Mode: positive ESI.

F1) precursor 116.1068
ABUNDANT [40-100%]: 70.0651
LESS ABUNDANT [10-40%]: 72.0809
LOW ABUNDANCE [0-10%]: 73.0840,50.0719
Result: Composition C6H14NO+; not identified further. It comes off at 8.3 min. Energy setting: 50.
Peaks: 72.0809: C4H10N+ loss of C2H4O; 70.0651: C4H8N+ loss of C2H6O

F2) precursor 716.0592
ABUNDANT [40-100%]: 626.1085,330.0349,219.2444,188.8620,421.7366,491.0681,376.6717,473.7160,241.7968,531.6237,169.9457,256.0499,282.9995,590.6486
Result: Unknown. It comes off at 8.3 min. Energy setting: 50.

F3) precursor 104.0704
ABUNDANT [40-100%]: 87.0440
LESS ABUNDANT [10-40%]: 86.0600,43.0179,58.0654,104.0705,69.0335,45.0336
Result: Neutral formula C4H9NO2 ([M+H]+); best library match gamma-Aminobutyric acid, SMILES NCCCC(=O)O. Class: Organic acids and derivatives / Carboxylic acids and derivatives. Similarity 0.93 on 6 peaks. It comes off at 8.5 min. Energy setting: 50.
Peaks: 104.0705: C4H10NO2+ precursor; 87.0440: C4H7O2+ loss of NH3; 86.0600: C4H8NO+ loss of H2O; 69.0335: C4H5O+ loss of H2O + NH3; 58.0654: C3H8N+ loss of CH2O2; 45.0336: C2H5O+ loss of C2H5NO; 43.0179: C2H3O+ loss of C2H7NO

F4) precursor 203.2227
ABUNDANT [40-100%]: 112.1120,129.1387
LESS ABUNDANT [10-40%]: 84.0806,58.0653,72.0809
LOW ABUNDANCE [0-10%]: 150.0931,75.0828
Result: Level 2: Spermine | C10H26N4 | [M+H]+ | NCCCNCCCCNCCCN. Belongs to Organic nitrogen compounds > Organonitrogen compounds. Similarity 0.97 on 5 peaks. It comes off at 8.7 min. Energy setting: 50.
Peaks: 129.1387: C7H17N2+ from *CCCCNCCCN; 84.0806: C5H10N+; 72.0809: C4H10N+; 58.0653: C3H8N+

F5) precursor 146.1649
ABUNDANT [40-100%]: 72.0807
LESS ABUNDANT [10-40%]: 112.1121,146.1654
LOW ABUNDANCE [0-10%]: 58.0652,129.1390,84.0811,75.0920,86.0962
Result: C7H19N3, seen as [M+H]+. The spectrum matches spermidine, NCCCCNCCCN (MSI level 2). Class: Organonitrogen compounds. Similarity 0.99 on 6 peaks. It comes off at 8.7 min. Energy setting: 50.
Peaks: 146.1654: C7H20N3+ precursor; 129.1390: C7H17N2+ loss of NH3; 75.0920: C3H11N2+ loss of C4H9N; 72.0807: C4H10N+ from *CCCCN; 58.0652: C3H8N+ loss of C4H12N2

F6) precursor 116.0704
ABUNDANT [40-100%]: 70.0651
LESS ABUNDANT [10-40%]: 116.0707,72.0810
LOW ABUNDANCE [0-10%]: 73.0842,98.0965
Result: [M+H]+ of C5H9NO2: Proline, O=C(O)C1CCCN1. Class: Carboxylic acids and derivatives. It comes off at 8.7 min. Energy setting: 50.
Structure candidates for C5H9NO2 [M+H]+, most likely first: Proline, O=C(O)C1CCCN1 96%; not listed 4%
Peaks: 116.0707: C5H10NO2+ precursor; 72.0810: C4H10N+ loss of CO2; 70.0651: C4H8N+ pyrrolinium (proline/pyrrolidine immonium)

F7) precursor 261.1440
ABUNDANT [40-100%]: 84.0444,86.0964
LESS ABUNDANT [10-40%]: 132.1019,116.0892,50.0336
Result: Likely formula C11H20N2O5 ([M+H]+, ion C11H21N2O5+). Class: Carboxylic acids and derivatives. It comes off at 8.7 min. Energy setting: 50.
Structure candidates for C11H20N2O5 [M+H]+, most likely first: gamma-Glutamylleucine, CC(C)CC(NC(=O)CCC(N)C(=O)O)C(=O)O 19%; gamma-Glu-Ile, CCC(C)C(NC(=O)CCC(N)C(=O)O)C(=O)O 11%; Glu-Leu, CC(C)CC(NC(=O)C(N)CCC(=O)O)C(=O)O 9%; not listed 61%
Peaks: 132.1019: C6H14NO2+; 86.0964: C5H12N+; 84.0444: C4H6NO+

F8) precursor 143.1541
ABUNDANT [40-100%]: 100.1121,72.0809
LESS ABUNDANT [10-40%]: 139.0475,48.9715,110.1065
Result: Composition C8H19N2+; not identified further. It comes off at 8.9 min. Energy setting: 50.
Peaks: 100.1121: C6H14N+ loss of C2H5N; 72.0809: C4H10N+ loss of C4H9N

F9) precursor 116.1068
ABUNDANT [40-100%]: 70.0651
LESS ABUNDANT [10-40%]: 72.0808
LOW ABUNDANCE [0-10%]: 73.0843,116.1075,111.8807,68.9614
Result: Composition C6H14NO+; not identified further. It comes off at 8.9 min. Energy setting: 50.
Peaks: 116.1075: C6H14NO+ precursor; 72.0808: C4H10N+ loss of C2H4O; 70.0651: C4H8N+ loss of C2H6O

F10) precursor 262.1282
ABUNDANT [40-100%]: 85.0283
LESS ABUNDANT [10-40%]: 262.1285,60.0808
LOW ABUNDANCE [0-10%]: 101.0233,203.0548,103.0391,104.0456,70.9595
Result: CAR 4:1;O2, C11H19NO6, [M+H]+ (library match). Belongs to acylcarnitine. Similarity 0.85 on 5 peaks. It comes off at 9.0 min. Energy setting: 50.
Peaks: 262.1285: C11H20NO6+ precursor; 203.0548: C8H11O6+ loss of C3H9N; 103.0391: C4H7O3+; 101.0233: C4H5O3+; 85.0283: C4H5O2+; 60.0808: C3H10N+

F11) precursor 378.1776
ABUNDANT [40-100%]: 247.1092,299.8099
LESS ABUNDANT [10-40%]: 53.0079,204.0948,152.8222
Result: Unknown. It comes off at 9.0 min. Energy setting: 50.

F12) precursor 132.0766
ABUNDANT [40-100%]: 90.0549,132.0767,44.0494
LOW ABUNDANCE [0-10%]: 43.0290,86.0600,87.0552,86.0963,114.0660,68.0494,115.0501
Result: Neutral formula C4H9N3O2 ([M+H]+); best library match Creatine, SMILES CN(CC(=O)O)C(=N)N. Compound class: Carboxylic acids and derivatives. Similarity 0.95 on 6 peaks. It comes off at 9.0 min. Energy setting: 50.
Peaks: 132.0767: C4H10N3O2+ precursor; 115.0501: C4H7N2O2+ loss of NH3; 114.0660: C4H8N3O+ loss of H2O; 90.0549: C3H8NO2+ loss of CH2N2; 87.0552: C3H7N2O+ loss of CH3NO; 44.0494: C2H6N+ loss of C2H4N2O2

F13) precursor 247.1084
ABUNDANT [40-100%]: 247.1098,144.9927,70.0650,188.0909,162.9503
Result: Composition C8H20N2NaO3S+; not identified further. Class: Organic sulfonic acids and derivatives. Another ion of the same compound would help confirm this. It comes off at 9.0 min. Energy setting: 50.
Peaks: 247.1098: C8H20N2NaO3S+ precursor; 144.9927: C3H6NaO3S+; 70.0650: C4H8N+

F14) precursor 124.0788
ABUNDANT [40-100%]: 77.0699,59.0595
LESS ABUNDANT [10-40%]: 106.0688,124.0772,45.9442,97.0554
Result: Unknown. It comes off at 9.1 min. Energy setting: 50.

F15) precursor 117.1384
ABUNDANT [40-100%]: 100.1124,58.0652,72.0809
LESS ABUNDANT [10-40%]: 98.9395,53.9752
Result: Likely formula C6H16N2 ([M+H]+, ion C6H17N2+). Class: Organonitrogen compounds. It comes off at 9.2 min. Energy setting: 50.
Peaks: 100.1124: C6H14N+ loss of NH3; 72.0809: C4H10N+ loss of C2H7N; 58.0652: C3H8N+ loss of C3H9N

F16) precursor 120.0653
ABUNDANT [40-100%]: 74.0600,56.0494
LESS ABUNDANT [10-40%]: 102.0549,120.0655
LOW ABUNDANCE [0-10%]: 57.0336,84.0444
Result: Likely formula C4H9NO3 ([M+H]+, ion C4H10NO3+). Class: Carboxylic acids and derivatives. It comes off at 9.3 min. Energy setting: 50.
Structure candidates for C4H9NO3 [M+H]+, most likely first: threonine, CC(O)C(N)C(=O)O 16%; not listed 84%
Peaks: 120.0655: C4H10NO3+ precursor; 102.0549: C4H8NO2+ loss of H2O; 74.0600: C3H8NO+ loss of CH2O2; 57.0336: C3H5O+ loss of CH5NO2; 56.0494: C3H6N+ loss of CH2O2 + H2O

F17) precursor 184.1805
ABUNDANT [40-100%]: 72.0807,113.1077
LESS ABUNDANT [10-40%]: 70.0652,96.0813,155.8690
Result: Likely formula C10H21N3 ([M+H]+, ion C10H22N3+). It comes off at 9.5 min. Energy setting: 50.
Structure candidates for C10H21N3 [M+H]+, most likely first: N'-(3,4,5,6-tetrahydro-2H-azepin-7-yl)butane-1,4-diamine, NCCCCNC1=NCCCCC1 9%; CN(C)CCN(C)C1C=CNCC1 (in silico) 7%; not listed 84%
Peaks: 113.1077: C6H13N2+ loss of C4H9N; 96.0813: C6H10N+ loss of C4H12N2; 72.0807: C4H10N+; 70.0652: C4H8N+

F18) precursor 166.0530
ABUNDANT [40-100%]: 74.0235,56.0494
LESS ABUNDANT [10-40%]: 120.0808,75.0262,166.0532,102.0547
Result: Putatively Methionine sulfoxide (C5H11NO3S, [M+H]+): CS(=O)CCC(N)C(=O)O A positional isomer or stereoisomer could give the same spectrum. (Organic acids and derivatives > Carboxylic acids and derivatives). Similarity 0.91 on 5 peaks. It comes off at 9.6 min. Energy setting: 50.
Peaks: 166.0532: C5H12NO3S+ precursor; 102.0547: C4H8NO2+ from *CCC(N)C(=O)O; 74.0235: C2H4NO2+ loss of C3H8OS; 56.0494: C3H6N+

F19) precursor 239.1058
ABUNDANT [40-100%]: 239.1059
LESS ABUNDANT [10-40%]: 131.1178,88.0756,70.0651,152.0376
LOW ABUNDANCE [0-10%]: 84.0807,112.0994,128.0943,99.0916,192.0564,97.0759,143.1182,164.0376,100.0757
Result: [M+H]+ of 4-(2-Hydroxyethyl)-1-piperazineethanesulfonic acid (C8H18N2O4S); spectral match. O=S(=O)([O-])CCN1CC[NH+](CCO)CC1. Belongs to Organoheterocyclic compounds > Diazinanes. It comes off at 9.7 min. Energy setting: 50.
Peaks: 239.1059: C8H19N2O4S+ precursor; 164.0376: C5H10NO3S+ loss of C3H9NO; 152.0376: C4H10NO3S+ loss of C4H9NO; 143.1182: C7H15N2O+ loss of CH4O3S; 131.1178: C6H15N2O+; 100.0757: C5H10NO+; 99.0916: C5H11N2+; 97.0759: C5H9N2+; 88.0756: C4H10NO+; 84.0807: C5H10N+; 70.0651: C4H8N+

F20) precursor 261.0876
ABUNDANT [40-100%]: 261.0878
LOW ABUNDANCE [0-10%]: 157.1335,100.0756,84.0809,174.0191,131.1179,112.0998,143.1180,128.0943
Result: [M+Na]+ of C8H18N2O4S: 4-(2-Hydroxyethyl)-1-piperazineethanesulfonic acid, O=S(=O)(O)CCN1CCN(CCO)CC1. Class: Diazinanes. It comes off at 9.7 min. Energy setting: 50.
Structure candidates for C8H18N2O4S [M+Na]+, most likely first: 4-(2-Hydroxyethyl)-1-piperazineethanesulfonic acid, O=S(=O)(O)CCN1CCN(CCO)CC1 98%; not listed 2%
Peaks: 261.0878: C8H18N2NaO4S+ precursor; 174.0191: C4H9NNaO3S+ loss of C4H9NO; 157.1335: C8H17N2O+ from *CCN1CCN(CCO)CC1; 143.1180: C7H15N2O+ from *CN1CCN(CCO)CC1; 131.1179: C6H15N2O+ from *N1CCN(CCO)CC1; 100.0756: C5H10NO+; 84.0809: C5H10N+

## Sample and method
Sample origin: Plasmodium falciparum in human red blood cells
Acquired on: Thermo Orbitrap Exploris 240
Run details: time: 8 h; strain: PfD7-GFP; health: infected; material: red blood cells; dose: 41 µM; chromatography: HILIC; Atlantis Premier BEH Z-HILIC (100 x 2.1mm, 1.7um)
Data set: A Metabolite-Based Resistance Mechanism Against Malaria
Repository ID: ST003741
